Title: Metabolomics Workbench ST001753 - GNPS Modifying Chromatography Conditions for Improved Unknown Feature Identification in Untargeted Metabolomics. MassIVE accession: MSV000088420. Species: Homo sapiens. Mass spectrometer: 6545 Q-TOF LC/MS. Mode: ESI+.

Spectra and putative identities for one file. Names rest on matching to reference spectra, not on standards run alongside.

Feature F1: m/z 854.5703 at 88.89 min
mz 184.0726 rel_int 1000 ann C5H15NO4P+
mz 836.6111 rel_int 42
mz 854.5690 rel_int 561 ann C50H81NO8P+ (precursor)
What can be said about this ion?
[M+H]+ of PC 42:10, C50H80NO8P.

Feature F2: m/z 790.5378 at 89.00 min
mz 86.0962 rel_int 66 ann C5H12N+
mz 146.9808 rel_int 70 ann C2H5NaO4P+
mz 184.0757 rel_int 15 ann C12H10NO+
mz 299.2552 rel_int 14 ann C18H35O3+
mz 585.4836 rel_int 15
mz 607.4665 rel_int 167
mz 608.4747 rel_int 22
mz 731.4613 rel_int 227 ann C40H69NaO8P+ loss of C3H9N
mz 732.4683 rel_int 21
mz 778.5338 rel_int 23
mz 790.5336 rel_int 1000 ann C43H78NNaO8P+ (precursor)
Identity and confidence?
Ion C43H78NNaO8P+, likely [M+Na]+ of C43H78NO8P; structure open. Likely class: Glycerophospholipids.

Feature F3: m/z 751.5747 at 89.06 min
mz 86.0965 rel_int 74 ann C5H12N+
mz 146.9816 rel_int 17 ann C2H5NaO4P+
mz 568.5062 rel_int 171
mz 569.5086 rel_int 19
mz 692.4979 rel_int 360 ann C38H72NNaO6P+ loss of C3H9N
mz 693.5031 rel_int 41
mz 751.5718 rel_int 1000 ann C41H81N2NaO6P+ (precursor)
Annotation?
[M+Na]+ of SM 36:2;O2, C41H81N2O6P.

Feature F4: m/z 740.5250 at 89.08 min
mz 184.0725 rel_int 150 ann C5H15NO4P+
mz 599.5028 rel_int 1000 ann C39H67O4+
mz 600.5017 rel_int 130
Best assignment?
Composition C41H75NO8P+; not identified further. Likely class: Glycerophospholipids.

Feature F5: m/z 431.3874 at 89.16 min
mz 57.0707 rel_int 130 ann C4H9+
mz 69.0695 rel_int 81
mz 71.0853 rel_int 91 ann C5H11+
mz 83.0853 rel_int 117 ann C6H11+
mz 97.1002 rel_int 99 ann C7H13+
mz 111.1161 rel_int 75 ann C8H15+
mz 164.0816 rel_int 81
mz 165.0904 rel_int 1000 ann C10H13O2+
mz 166.0938 rel_int 100
mz 431.3833 rel_int 470 ann C29H51O2+ (precursor)
What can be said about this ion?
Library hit: alpha-Tocopherol; C29H50O2; [M+H]+; Cc1c(C)c2c(c(C)c1O)CCC(C)(CCCC(C)CCCC(C)CCCC(C)C)O2. The spectrum does not place double bonds or branches. (Lipids and lipid-like molecules / Prenol lipids)

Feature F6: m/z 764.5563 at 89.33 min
mz 184.0726 rel_int 1000 ann C5H15NO4P+
mz 623.5023 rel_int 260
mz 764.5578 rel_int 406 ann C44H79NO7P+ (precursor)
Annotation?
[M+H]+ of PC O-36:6, C44H78NO7P (rule-based lipid annotation). Only the total of carbons and double bonds is known.

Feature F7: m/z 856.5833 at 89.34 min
mz 86.0963 rel_int 42 ann C5H12N+
mz 184.0726 rel_int 1000 ann C5H15NO4P+
mz 856.5839 rel_int 731 ann C50H83NO8P+ (precursor)
What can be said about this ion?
[M+H]+ of PC 42:9, C50H82NO8P.

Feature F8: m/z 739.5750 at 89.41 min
mz 86.0966 rel_int 102 ann C5H12N+
mz 146.9809 rel_int 52
mz 184.0728 rel_int 56
mz 556.5046 rel_int 178
mz 680.4980 rel_int 449 ann C37H72NNaO6P+ loss of C3H9N
mz 681.5012 rel_int 63
mz 739.5722 rel_int 1000 ann C40H81N2NaO6P+ (precursor)
What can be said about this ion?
Ion C40H81N2NaO6P+, likely [M+Na]+ of C40H81N2O6P; structure open. Likely class: Sphingolipids.

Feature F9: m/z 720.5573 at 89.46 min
mz 124.9990 rel_int 130 ann C2H6O4P+
mz 184.0728 rel_int 1000 ann C5H15NO4P+
mz 720.5542 rel_int 261 ann C39H79NO8P+ (precursor)
Which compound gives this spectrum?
Fragments are those of a phosphatidylcholine. Mass fits PC 31:0, C39H78NO8P, as [M+H]+. Only the total of carbons and double bonds is known.

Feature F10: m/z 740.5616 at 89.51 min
mz 184.0724 rel_int 1000 ann C5H15NO4P+
mz 184.1024 rel_int 44
mz 185.0742 rel_int 373
mz 313.2821 rel_int 113
mz 599.5042 rel_int 336 ann C39H67O4+
mz 600.5092 rel_int 90
mz 666.3841 rel_int 376
What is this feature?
ether phosphatidylcholine; PC O-34:4; C42H78NO7P; [M+H]+.

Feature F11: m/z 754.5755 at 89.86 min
mz 184.0731 rel_int 1000 ann C5H15NO4P+
mz 754.5728 rel_int 506 ann C43H81NO7P+ (precursor)
Best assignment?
Formula only (level 4): ion C43H81NO7P+; adduct uncertain.

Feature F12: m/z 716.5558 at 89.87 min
mz 184.0726 rel_int 1000 ann C5H15NO4P+
mz 575.5029 rel_int 174 ann C37H67O4+
mz 716.5573 rel_int 345 ann C40H79NO7P+ (precursor)
Which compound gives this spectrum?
ether phosphatidylcholine; PC O-32:2; C40H78NO7P; [M+H]+.

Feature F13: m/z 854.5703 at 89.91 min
mz 79.0537 rel_int 9 ann C6H7+
mz 86.0962 rel_int 71 ann C5H12N+
mz 146.9805 rel_int 36 ann C2H5NaO4P+
mz 649.5051 rel_int 11
mz 671.5004 rel_int 135
mz 672.5045 rel_int 19
mz 795.4906 rel_int 204 ann C45H73NaO8P+ loss of C3H9N
mz 796.4973 rel_int 37 ann C45H74NaO8P+•
mz 854.5649 rel_int 1000 ann C48H82NNaO8P+ (precursor)
What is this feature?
Ion C48H82NNaO8P+, likely [M+Na]+ of C48H82NO8P; structure open. Likely class: Glycerophospholipids.

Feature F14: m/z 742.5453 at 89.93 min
mz 184.0726 rel_int 102 ann C5H15NO4P+
mz 601.5181 rel_int 1000 ann C39H69O4+
mz 602.5219 rel_int 122
Annotation?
Composition C41H77NO8P+; not identified further. Likely class: Glycerophospholipids.

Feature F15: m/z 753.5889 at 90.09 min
mz 67.0560 rel_int 21
mz 86.0953 rel_int 141 ann C5H12N+
mz 146.9793 rel_int 36
mz 570.5208 rel_int 148
mz 571.5285 rel_int 30
mz 613.5017 rel_int 29
mz 694.5114 rel_int 337 ann C38H74NNaO6P+ loss of C3H9N
mz 695.2222 rel_int 26
mz 695.5133 rel_int 48
mz 753.5880 rel_int 1000 ann C41H83N2NaO6P+ (precursor)
Annotation?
[M+Na]+ of SM 36:1;O2, C41H83N2O6P.

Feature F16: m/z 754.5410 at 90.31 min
mz 184.0740 rel_int 134
mz 203.1736 rel_int 155
mz 330.2810 rel_int 120 ann C22H36NO+
mz 611.5275 rel_int 68
mz 613.4359 rel_int 46
mz 613.5167 rel_int 1000 ann C40H69O4+
mz 614.5176 rel_int 120
mz 695.5264 rel_int 119
mz 754.5404 rel_int 130 ann C42H77NO8P+ (precursor)
Annotation?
Precursor ion composition C42H77NO8P+; no structure assigned.

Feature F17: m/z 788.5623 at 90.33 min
mz 86.0955 rel_int 30 ann C5H12N+
mz 146.9806 rel_int 102 ann C2H5NaO4P+
mz 184.0716 rel_int 190
mz 185.0726 rel_int 12
mz 186.0799 rel_int 94
mz 279.2657 rel_int 32
mz 478.3285 rel_int 13
mz 529.3438 rel_int 13 ann C30H51NaO4P+
mz 583.5097 rel_int 23 ann C39H67O3+
mz 605.4869 rel_int 68
mz 729.4813 rel_int 277 ann C41H71NaO7P+ loss of C3H9N
mz 730.4825 rel_int 72
mz 788.5578 rel_int 1000 ann C44H80NNaO7P+ (precursor)
Annotation?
Ion C44H80NNaO7P+, likely [M+Na]+ of C44H80NO7P; structure open. Likely class: Glycerophospholipids.

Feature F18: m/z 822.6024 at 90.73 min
mz 184.0724 rel_int 1000 ann C5H15NO4P+
mz 822.6006 rel_int 609 ann C47H85NO8P+ (precursor)
What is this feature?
Composition C47H85NO8P+; not identified further.

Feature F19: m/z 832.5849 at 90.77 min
mz 57.0696 rel_int 8 ann C4H9+
mz 86.0954 rel_int 42 ann C5H12N+
mz 109.1009 rel_int 8 ann C8H13+
mz 146.9816 rel_int 55 ann C2H5NaO4P+
mz 627.5314 rel_int 26
mz 649.5152 rel_int 93
mz 650.5123 rel_int 12
mz 773.5088 rel_int 183 ann C43H75NaO8P+ loss of C3H9N
mz 774.5127 rel_int 32
mz 832.5826 rel_int 1000 ann C46H84NNaO8P+ (precursor)
Best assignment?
Ion C46H84NNaO8P+, likely [M+Na]+ of C46H84NO8P; structure open. Likely class: Glycerophospholipids.

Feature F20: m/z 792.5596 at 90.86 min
mz 184.0719 rel_int 975 ann C5H15NO4P+
mz 651.5334 rel_int 1000 ann C43H71O4+
mz 652.5330 rel_int 114
mz 733.5093 rel_int 50 ann C43H74O7P+ loss of C2H5NO
Annotation?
Composition C45H79NO8P+; not identified further. Likely class: Glycerophospholipids.

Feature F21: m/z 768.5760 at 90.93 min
mz 184.0719 rel_int 73 ann C5H15NO4P+
mz 341.3038 rel_int 119 ann C21H41O3+
mz 627.5320 rel_int 1000
mz 628.5358 rel_int 164
Best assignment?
The ion is best explained as C40H83NO10P+.

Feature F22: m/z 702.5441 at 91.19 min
mz 44.0487 rel_int 61 ann C2H6N+
mz 83.0850 rel_int 42 ann C6H11+
mz 279.2703 rel_int 91
mz 311.2539 rel_int 262
mz 313.2707 rel_int 104 ann C19H37O3+
mz 339.2898 rel_int 1000 ann C21H39O3+
mz 364.2540 rel_int 328
mz 365.3009 rel_int 75
mz 392.2906 rel_int 147 ann C20H43NO4P+
mz 561.5244 rel_int 151 ann C37H69O3+
mz 612.7385 rel_int 239
mz 702.5367 rel_int 77 ann C39H77NO7P+ (precursor)
Best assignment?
[M+H]+ of PE O-34:2, C39H76NO7P.
